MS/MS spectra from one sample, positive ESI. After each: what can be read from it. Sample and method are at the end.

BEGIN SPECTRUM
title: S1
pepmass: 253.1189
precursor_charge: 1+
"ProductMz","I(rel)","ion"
"70.0664","3",""
"84.0445","3",""
"84.0812","8","C5H10N+ (C7H7NO4 lost)"
"103.0547","14","C8H7+ (C4H10N2O4 lost)"
"107.0494","3",""
"110.0719","10",""
"119.0483","3",""
"120.0808","100","C8H10N+ (C4H7NO4 lost)"
"121.0836","9",""
"125.0714","6","C6H9N2O+ (C6H8O3 lost)"
"129.1015","5","C6H13N2O+ (C6H4O3 lost)"
"136.0749","9","C8H10NO+ (C4H7NO3 lost)"
"137.0764","3",""
"156.0734","2",""
"162.0566","3",""
"165.0527","6",""
"167.1205","5",""
"195.1140","10","C10H15N2O2+ (C2H2O2 lost)"
END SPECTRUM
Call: Likely formula C12H16N2O4 ([M+H]+, ion C12H17N2O4+). Observed at 0.6 min.

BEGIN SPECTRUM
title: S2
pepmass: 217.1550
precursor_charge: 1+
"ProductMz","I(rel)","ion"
"70.0645","19","C4H8N+ (C6H13NO3 lost)"
"72.0813","100","C4H10N+ (C6H11NO3 lost)"
"84.0809","21","C5H10N+ (C5H11NO3 lost)"
"91.0551","5","C7H7+ (C3H14N2O3 lost)"
"110.0711","13",""
"112.0877","6",""
"116.0714","35","C5H10NO2+ (C5H11NO lost)"
"120.0088","5",""
"120.0808","11","C8H10N+ (C2H11NO3 lost)"
"130.0859","9","C6H12NO2+ (C4H9NO lost)"
"142.1238","5","C8H16NO+ (C2H5NO2 lost)"
"144.0998","5",""
"148.0985","12",""
"175.1207","8",""
END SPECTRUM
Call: Likely formula C10H20N2O3 ([M+H]+, ion C10H21N2O3+). Observed at 0.7 min.
Ranked candidates for C10H20N2O3 [M+H]+: Valylvaline, CC(C)C(N)C(=O)NC(C(=O)O)C(C)C (16%); something else (84%)

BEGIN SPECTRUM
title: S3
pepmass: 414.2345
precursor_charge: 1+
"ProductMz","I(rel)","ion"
"70.0647","14","C4H8N+"
"84.0809","3",""
"129.1015","5","C6H13N2O+"
"130.0505","17","C5H8NO3+"
"136.0758","3",""
"141.1029","5","C7H13N2O+"
"143.1177","13","C7H15N2O+"
"147.0767","60","C5H11N2O3+"
"148.0779","4",""
"167.0235","3",""
"169.0976","5","C8H13N2O2+"
"169.1339","4",""
"175.1417","3",""
"197.1290","4",""
"227.1004","13",""
"244.1297","100","C10H18N3O4+ (C8H14N2O2 lost)"
"245.1300","13",""
"344.1827","3",""
END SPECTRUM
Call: Likely formula C18H31N5O6 ([M+H]+, ion C18H32N5O6+). Class: Polypeptides. Observed at 0.8 min.
Ranked candidates for C18H31N5O6 [M+H]+: CC(C)CC(NC(=O)CN)C(=O)N1CCCC1C(=O)NC(CCC(N)=O)C(=O)O (in silico) (6%); CCC(C)C(NC(=O)CN)C(=O)N1CCCC1C(=O)NC(CCC(N)=O)C(=O)O (in silico) (5%); something else (89%)

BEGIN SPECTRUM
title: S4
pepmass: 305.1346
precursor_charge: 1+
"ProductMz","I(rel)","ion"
"84.0446","56","C4H6NO+"
"85.0480","6",""
"86.0981","6",""
"102.0552","27","C4H8NO2+"
"130.0856","5","C6H12NO2+ (C6H9NO5 lost)"
"157.1339","4",""
"158.0815","100","C7H12NO3+ (C5H9NO4 lost)"
"159.0845","9",""
"164.9488","4",""
"167.0814","11","C8H11N2O2+ (C4H10O5 lost)"
"173.0940","5",""
"174.9681","4",""
"176.0922","17","C7H14NO4+ (C5H7NO3 lost)"
"192.9774","5",""
"195.0774","6","C9H11N2O3+ (C3H10O4 lost)"
"206.9965","6",""
"213.0860","7",""
"269.1141","5","C12H17N2O5+ (2 H2O lost)"
END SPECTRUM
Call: Likely formula C12H20N2O7 ([M+H]+, ion C12H21N2O7+). Class: Carboxylic acids and derivatives. Observed at 0.9 min.
Ranked candidates for C12H20N2O7 [M+H]+: CCOC(=O)C(CCC(=O)O)NC(=O)C(N)CCC(=O)O (in silico) (18%); something else (82%)

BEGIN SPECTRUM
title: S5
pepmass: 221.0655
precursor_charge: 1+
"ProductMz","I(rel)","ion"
"68.9976","28","C3HO2+ (C5H12O5 lost)"
"84.0831","5",""
"98.9756","5",""
"103.0541","6",""
"105.0168","5",""
"111.0076","100","C5H3O3+ (C3H10O4 lost)"
"115.0384","18","C5H7O3+ (C3H6O4 lost)"
"120.0798","8",""
"129.0172","53",""
"133.0502","18","C5H9O4+ (C3H4O3 lost)"
"139.0023","100",""
"140.0089","7",""
"149.0133","6",""
"157.0133","13","C6H5O5+ (C2H8O2 lost)"
"157.0504","32","C7H9O4+ (CH2O2 + H2O lost)"
END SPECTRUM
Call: Likely formula C8H12O7 ([M+H]+, ion C8H13O7+). Class: Carboxylic acids and derivatives. Observed at 1.3 min.
Ranked candidates for C8H12O7 [M+H]+: 2-(2-ethoxy-2-oxoethyl)-2-hydroxybutanedioic acid, CCOC(=O)CC(O)(CC(=O)O)C(=O)O (40%); Citronensauredimethylester, COC(=O)CC(O)(CC(=O)OC)C(=O)O (4%); 3-ethoxycarbonyl-3-hydroxypentanedioic acid, CCOC(=O)C(O)(CC(=O)O)CC(=O)O (3%); something else (53%)

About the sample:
Source given for the study: food metagenome
Instrument: maXis
Preparation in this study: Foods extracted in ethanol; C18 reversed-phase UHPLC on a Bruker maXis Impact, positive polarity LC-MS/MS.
Study design: Untargeted LC-MS/MS metabolomics of simple and complex foods extracted in ethanol, part of a global food survey (plate 1). Samples were run at different dilutions alongside solvent blanks and standard mixes.
Extract: ethanol
Method: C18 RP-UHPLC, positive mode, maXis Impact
Material: food
Dose: 10x dilution
Title: FOOD Project - Plate 1
Tags: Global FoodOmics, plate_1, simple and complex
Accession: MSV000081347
